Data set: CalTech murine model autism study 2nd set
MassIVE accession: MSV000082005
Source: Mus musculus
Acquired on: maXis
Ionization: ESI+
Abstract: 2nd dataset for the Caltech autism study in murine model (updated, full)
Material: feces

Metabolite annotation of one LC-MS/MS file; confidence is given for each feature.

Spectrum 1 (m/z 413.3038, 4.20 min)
95.0862:19[C7H11+] 133.1026:10 141.0906:38[C8H13O2+] 147.1174:17[C11H15+] 253.1953:30[C19H25+] 271.2044:30[C19H27O+] 395.2944:96[C27H39O2+ (H2O lost)] 396.2990:11 411.1661:10 413.3050:100[C27H41O3+ (precursor)]
Composition C27H41O3+; not identified further. Class: Steroids and steroid derivatives.

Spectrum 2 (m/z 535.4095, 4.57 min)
128.1062:5[C7H14NO+] 145.1338:44[C7H17N2O+] 215.1780:4[C16H23+] 337.2479:5[C19H33N2O3+] 481.3766:12[C31H49N2O2+ (3 H2O lost)] 499.3877:26[C31H51N2O3+ (2 H2O lost)] 500.3894:9 517.3999:19[C31H53N2O4+ (H2O lost)] 533.4299:7 535.4104:100[C31H55N2O5+ (precursor)]
C31H55N2O5+; most likely C31H54N2O5 as [M+H]+. No structure assigned.
Ranked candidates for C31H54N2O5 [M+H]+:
  CC(=O)NCCCCCNC(=O)CCC(C)C1CCC2C3C(O)C(O)C4CC(O)CCC4(C)C3CCC12C (in silico): 16%
  none of these: 84%

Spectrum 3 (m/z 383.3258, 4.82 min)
348.2916:25 349.2936:7 365.3155:100[C22H41N2O2+ (H2O lost)] 366.3177:21 381.2741:4 381.3051:8 383.3281:41[C22H43N2O3+ (precursor)]
C22H43N2O3+; most likely C22H42N2O3 as [M+H]+. No structure assigned.

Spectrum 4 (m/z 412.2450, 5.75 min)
119.0852:75[C9H11+] 240.2271:14 271.2251:100[C16H31O3+] 271.2743:12 272.2236:15 394.2251:16 394.2447:18 402.6807:12 410.2965:21 412.2423:53[C18H39NO7P+ (precursor)]
LPE 13:0, C18H38NO7P, [M+H]+; lysophosphatidylethanolamine by its class-specific fragments.

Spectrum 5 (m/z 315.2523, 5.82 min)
81.0701:60[C6H9+] 95.0847:47[C7H11+] 109.0998:29[C8H13+] 121.1010:15[C9H13+] 123.1177:26 137.1315:15[C10H17+] 279.2299:100[C18H31O2+ (2 H2O lost)] 280.2407:17 297.2457:29 298.2413:15
Composition C18H35O4+; not identified further.

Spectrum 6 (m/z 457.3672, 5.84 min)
109.1007:18[C8H13+] 161.1311:15[C12H17+] 163.1475:15[C12H19+] 221.1906:17[C15H25O+] 419.8462:24 421.3464:20[C30H45O+ (2 H2O lost)] 427.3562:14[C29H47O2+ (CH2O lost)] 439.3560:100[C30H47O2+ (H2O lost)] 440.3555:26 457.3660:95[C30H49O3+ (precursor)]
Composition C30H49O3+; not identified further.

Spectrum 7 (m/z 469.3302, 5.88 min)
133.1016:16[C10H13+] 135.1152:21[C10H15+] 149.1334:15 159.1163:32[C12H15+] 185.1296:15 189.1614:14 275.1619:31[C17H23O3+] 439.3244:26 451.3205:54[C30H43O3+ (H2O lost)] 469.3336:100[C30H45O4+ (precursor)]
Composition C30H45O4+; not identified further.

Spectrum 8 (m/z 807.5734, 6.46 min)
357.2770:8 413.2668:34 414.2684:11 415.2797:100 416.2826:16 417.2928:6[C24H42NaO4+] 433.2946:13[C26H41O5+] 434.2943:4 608.4233:4 807.5776:12[C48H80NaO8+ (precursor)]
Composition C48H80NaO8+; not identified further. Class: Steroids and steroid derivatives.

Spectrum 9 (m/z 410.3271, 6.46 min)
119.0879:18 161.1329:14[C12H17+] 238.2527:21[C16H32N+] 243.2092:14 339.2646:12[C24H35O+ (H9NO3 lost)] 355.2589:16 357.2767:100[C24H37O2+ (2 H2O + NH3 lost)] 358.2817:44 408.2605:11 408.3138:22
Composition C24H44NO4+; not identified further.
Ranked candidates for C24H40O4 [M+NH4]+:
  Hyodeoxycholic acid, CC(CCC(=O)O)C1CCC2C3CC(O)C4CC(O)CCC4(C)C3CCC12C: 10%
  ChenoDeoxyCholic acid, CC(CCC(=O)O)C1CCC2C3C(O)CC4CC(O)CCC4(C)C3CCC12C: 4%
  Isodeoxycholic acid, CC(CCC(=O)O)C1CCC2C3C(O)CC4CCCCC4(C)C3CC(O)C12C: 4%
  Deoxycholic acid, CC(CCC(=O)O)C1CCC2C3CCC4CC(O)CCC4(C)C3CC(O)C12C: 3%
  none of these: 79%

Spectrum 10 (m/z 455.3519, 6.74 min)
135.1177:15 193.1589:9[C13H21O+] 201.1619:9[C15H21+] 219.1776:11 261.1834:42[C17H25O2+] 419.3254:9 437.3427:65[C30H45O2+ (H2O lost)] 438.3446:15 453.3223:9 455.3508:100[C30H47O3+ (precursor)]
Composition C30H47O3+; not identified further. Class: Prenol lipids.

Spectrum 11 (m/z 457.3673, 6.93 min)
95.0854:17[C7H11+] 121.1011:13[C9H13+] 135.1165:23[C10H15+] 149.1308:14[C11H17+] 189.1636:12[C14H21+] 219.1745:14[C15H23O+] 263.1991:16[C17H27O2+] 421.3467:17 439.3566:33[C30H47O2+ (H2O lost)] 457.3672:100[C30H49O3+ (precursor)]
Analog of Soyaspongenol C (CC1(C)C=CC2(C)CCC3(C)C(=CCC4C5(C)CCC(O)C(C)(CO)C5CCC43C)C2C1); mass difference +15.9949, +O. 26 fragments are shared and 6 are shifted. Ion C30H49O3+, neutral C30H48O3. The link is tentative.

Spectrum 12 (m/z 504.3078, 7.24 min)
192.0143:9 337.2695:23 363.2903:63[C23H39O3+] 364.2892:14 486.2949:21[C25H45NO6P+ (H2O lost)] 501.2896:31 501.3701:9 502.2674:10 502.3103:8 504.3096:100[C25H47NO7P+ (precursor)]
Level 3: LPE 20:3 | C25H46NO7P | [M+H]+.

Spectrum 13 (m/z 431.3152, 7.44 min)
159.1131:20 185.1308:18[C14H17+] 253.1952:27[C19H25+] 255.2109:27[C19H27+] 271.2044:100[C19H27O+] 337.2052:22 413.3056:58[C27H41O3+ (H2O lost)] 414.3058:25 415.3214:18 431.3167:94[C27H43O4+ (precursor)]
Composition C27H43O4+; not identified further.

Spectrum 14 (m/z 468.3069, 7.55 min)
85.0983:12 121.0630:11 155.0101:29[C3H8O5P+] 313.2807:38 327.2887:100[C20H39O3+] 328.2884:14 393.2443:10 449.2701:14 450.3014:27 468.3092:70[C22H47NO7P+ (precursor)]
Composition C22H47NO7P+; not identified further. Class: Glycerophospholipids.

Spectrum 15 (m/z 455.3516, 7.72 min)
95.0856:7[C7H11+] 135.1164:6[C10H15+] 149.1321:5[C11H17+] 189.1627:4[C14H21+] 219.1736:8[C15H23O+] 261.1836:13[C17H25O2+] 289.2128:5[C19H29O2+] 437.3402:20[C30H45O2+ (H2O lost)] 438.3436:4 455.3520:100[C30H47O3+ (precursor)]
Composition C30H47O3+; not identified further. Class: Prenol lipids.

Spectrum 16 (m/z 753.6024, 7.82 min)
135.1140:11 145.0993:9 149.1315:15[C11H17+] 203.1801:9[C15H23+] 245.2238:9[C18H29+] 323.2698:14[C24H35+] 341.2815:16[C24H37O+] 359.2944:100[C24H39O2+] 360.2982:39 383.2040:18
Composition C48H81O6+; not identified further.

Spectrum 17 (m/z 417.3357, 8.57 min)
137.0592:100[C8H9O2+] 137.0979:7 147.1178:7 161.1323:7[C12H17+] 177.0923:20 191.1055:9[C12H15O2+] 201.1663:9 203.1414:10[C14H19O+] 399.3258:10[C27H43O2+ (H2O lost)] 417.3358:66[C27H45O3+ (precursor)]
Composition C27H45O3+; not identified further.

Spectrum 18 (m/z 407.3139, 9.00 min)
123.0424:59[C7H7O2+] 123.0667:6 149.0578:10 155.0048:10 361.3105:13[C24H41O2+ (CH2O2 lost)] 389.3041:100[C25H41O3+ (H2O lost)] 390.3077:19 405.2988:16 405.3496:8 407.3164:39[C25H43O4+ (precursor)]
C25H43O4+; most likely C25H42O4 as [M+H]+. No structure assigned.
Ranked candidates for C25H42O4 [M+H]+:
  O=C(O)CCCCCCCCCCCCCCCCCCc1cc(O)cc(O)c1 (in silico): 10%
  none of these: 90%

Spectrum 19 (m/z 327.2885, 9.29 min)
81.0695:17[C6H9+] 83.0849:25[C6H11+] 97.0995:27[C7H13+] 109.1013:19[C8H13+] 121.1023:19 189.1611:17 245.2239:33[C18H29+ (C2H10O3 lost)] 263.2372:100[C18H31O+ (C2H8O2 lost)] 281.2475:51[C18H33O2+ (C2H6O lost)] 327.2849:26[C20H39O3+ (precursor)]
Level 3: related to FA 18:2 ethyl ester, with +H2O (+18.0106 Da). (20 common, 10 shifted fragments) That gives C20H39O3+. The link is tentative.

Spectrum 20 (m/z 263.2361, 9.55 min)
81.0685:17[C6H9+] 83.0829:9 95.0861:24[C7H11+] 109.0980:22 147.1176:11 149.1315:11[C11H17+] 161.1340:10 245.2254:42[C18H29+ (H2O lost)] 247.2413:14 263.2371:100[C18H31O+ (precursor)]
Composition C18H31O+; not identified further. Class: Fatty Acyls. Possibly formed in the source.

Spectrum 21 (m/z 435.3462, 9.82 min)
111.0438:11[C6H7O2+] 123.0442:100[C7H7O2+] 137.0564:9 263.2010:11[C17H27O2+] 280.2612:11 417.3376:99[C27H45O3+ (H2O lost)] 418.3452:17[C27H46O3+•] 433.2812:17 433.3400:44 435.3450:100
Composition C27H47O4+; not identified further.

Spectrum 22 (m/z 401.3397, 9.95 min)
111.1173:4[C8H15+] 120.0792:4 137.0591:100[C8H9O2+] 138.0612:5 151.0747:7[C9H11O2+] 163.0764:8 177.0911:30[C11H13O2+] 191.1056:12[C12H15O2+] 263.2759:4 401.3406:10[C27H45O2+ (precursor)]
Composition C27H45O2+; not identified further. Class: Prenol lipids.
Ranked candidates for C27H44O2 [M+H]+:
  CC(=CCCC1(C)CCc2cc(O)cc(C)c2O1)CCCC(C)CCCC(C)C: 30%
  none of these: 70%

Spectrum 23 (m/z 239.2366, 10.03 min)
81.0701:25[C6H9+] 83.0846:29[C6H11+] 85.1007:68[C6H13+] 95.0861:100[C7H11+] 97.1001:29[C7H13+] 99.1166:32[C7H15+] 109.1003:81[C8H13+] 123.1142:35 137.1329:31[C10H17+] 239.2341:61[C16H31O+ (precursor)]
Composition C16H31O+; not identified further. Possibly formed in the source.

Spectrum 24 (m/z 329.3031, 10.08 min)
83.0856:15[C6H11+] 85.1008:10[C6H13+] 95.0850:12[C7H11+] 107.0875:9 135.1159:16[C10H15+] 143.1048:10 247.2413:42[C18H31+ (C2H10O3 lost)] 265.2528:36[C18H33O+ (C2H8O2 lost)] 311.2935:100[C20H39O2+ (H2O lost)] 312.2979:27
C20H41O3+; most likely C20H40O3 as [M+H]+. No structure assigned.
Ranked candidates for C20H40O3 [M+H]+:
  ethyl 12-hydroxyoctadecanoate, CCCCCCC(O)CCCCCCCCCCC(=O)OCC: 9%
  ethyl 10-hydroxyoctadecanoate, CCCCCCCCC(O)CCCCCCCCC(=O)OCC: 7%
  ethyl 9-hydroxyoctadecanoate, CCCCCCCCCC(O)CCCCCCCC(=O)OCC: 6%
  none of these: 78%

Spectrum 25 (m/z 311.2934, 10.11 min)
95.0851:18[C7H11+] 97.1005:13[C7H13+] 121.1006:33[C9H13+] 125.0951:12[C8H13O+] 135.1156:26[C10H15+] 149.1319:19[C11H17+] 247.2411:57[C18H31+ (C2H8O2 lost)] 265.2524:42[C18H33O+ (C2H6O lost)] 266.2544:19 311.2946:100[C20H39O2+ (precursor)]
C20H39O2+; most likely C20H38O2 as [M+H]+. No structure assigned. Class: Fatty Acyls.

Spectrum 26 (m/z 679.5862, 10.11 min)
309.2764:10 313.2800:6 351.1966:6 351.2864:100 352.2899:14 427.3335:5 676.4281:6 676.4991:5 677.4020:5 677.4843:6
C40H80NaO6+; most likely C20H40O3 as [2M+Na]+. No structure assigned. Class: Fatty Acyls. This ion alone may not settle the call.

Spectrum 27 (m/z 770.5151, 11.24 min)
184.0720:6[C5H15NO4P+] 280.2683:3 298.2737:7[C18H36NO2+] 299.2840:3 492.4761:5[C32H62NO2+] 510.4881:100[C32H64NO3+] 511.4897:29 512.4979:4 599.4323:3 770.5198:11[C38H77NO12P+ (precursor)]
C38H77NO12P+; most likely C38H76NO12P as [M+H]+. No structure assigned. Class: Sphingolipids.

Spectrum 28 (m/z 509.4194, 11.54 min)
137.0605:5 139.0750:20[C8H11O2+] 319.2981:4[C22H39O+] 347.3331:4 389.3769:4[C27H49O+] 417.3740:5[C28H49O2+ (C3H8O3 lost)] 446.3766:4 491.4105:100[C31H55O4+ (H2O lost)] 492.4123:18 493.4126:4
Ion formula probably C31H57O5+.

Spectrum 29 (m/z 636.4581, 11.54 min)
123.1170:5[C9H15+] 184.0709:5 495.3809:10[C26H56O6P+] 495.4381:100[C31H59O4+] 496.4488:19 497.4449:6 529.7050:6 624.8776:6 633.5007:5 636.4626:30[C33H67NO8P+ (precursor)]
Composition C33H67NO8P+; not identified further. Class: Glycerophospholipids.

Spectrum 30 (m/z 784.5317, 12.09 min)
184.0733:11[C5H15NO4P+] 191.1080:3 312.2900:4[C19H38NO2+] 506.4902:9[C33H64NO2+] 524.3970:4 524.5029:100[C33H66NO3+] 525.5050:28 526.5102:10 781.5460:8 784.5283:16[C39H79NO12P+ (precursor)]
C39H79NO12P+; most likely C39H78NO12P as [M+H]+. No structure assigned.
